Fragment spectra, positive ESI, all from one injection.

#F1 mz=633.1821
153.018 6 C7H5O4+
311.054 10 C17H11O6+
317.066 5 C16H13O7+
329.065 29 C17H13O7+
353.102 7 C20H17O6+
385.128 100 C21H21O7+
633.181 3 precursor
Call: Likely formula C30H32O15 ([M+H]+, ion C30H33O15+). Retention 5.8 min.

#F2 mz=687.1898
135.044 5 C8H7O2+
187.076 3
203.070 5 C12H11O3+
231.066 7 C13H11O4+
289.053 9 C9H14NaO9+
399.145 3 C22H23O7+
421.126 24 C22H22NaO7+
423.144 3
439.137 15
601.190 24 C28H34NaO13+
643.200 82 C30H36NaO14+
687.190 100 precursor
Call: Likely formula C31H36O16 ([M+Na]+, ion C31H36NaO16+). Retention 5.8 min.

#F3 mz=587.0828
121.029 5 C7H5O2+
257.045 100 C14H9O5+
269.045 8 C15H9O5+
273.038 19
285.040 6 C15H9O6+
286.048 24 C15H10O6+•
287.055 64 C15H11O6+
301.035 20 C15H9O7+
302.043 8
303.050 11 C15H11O7+
313.000 5
313.035 78 C16H9O7+
334.984 10
335.023 7
335.043 6
563.204 5
569.075 9
587.082 28 precursor
Call: Likely formula C30H18O13 ([M+H]+, ion C30H19O13+). Class: Flavonoids. Retention 7.1 min.

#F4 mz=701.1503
153.018 47 C7H5O4+
229.085 13 C14H13O3+
257.044 100 C14H9O5+
285.039 8 C15H9O6+
286.047 41 C15H10O6+•
287.055 52 C15H11O6+
293.082 8 C18H13O4+
297.040 9 C16H9O6+
299.054 9 C16H11O6+
321.076 28 C19H13O5+
323.093 8 C19H15O5+
329.065 8 C17H13O7+
349.071 15 C20H13O6+
351.086 36 C20H15O6+
353.101 13 C20H17O6+
381.097 69 C21H17O7+
383.113 25 C21H19O7+
515.134 7 C29H23O9+
Call: Likely formula C36H28O15 ([M+H]+, ion C36H29O15+). Class: Flavonoids. Retention 7.2 min.

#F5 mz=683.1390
67.975 4
69.034 11 C4H5O+
153.018 39 C7H5O4+
243.306 3
257.044 20 C14H9O5+
286.049 4
287.024 7 C7H11O12+
287.055 100 C15H11O6+
337.072 8 C19H13O6+
382.068 5
397.092 25 C21H17O8+
453.479 4
499.102 5 C28H19O9+
531.129 9 C29H23O10+
576.932 4
604.755 5
Call: Ion formula C36H27O14+; adduct and structure open. This ion alone may not settle the call. Retention 7.3 min.

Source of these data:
Sample origin: Podophyllum peltatum
MS platform: Orbitrap Fusion
Study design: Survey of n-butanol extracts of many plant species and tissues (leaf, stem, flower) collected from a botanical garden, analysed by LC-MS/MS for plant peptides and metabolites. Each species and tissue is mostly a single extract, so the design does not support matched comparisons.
Setting: botanical garden, adult live plants
Material: stem
Title: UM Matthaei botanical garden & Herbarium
Tags: Plant peptides
Repository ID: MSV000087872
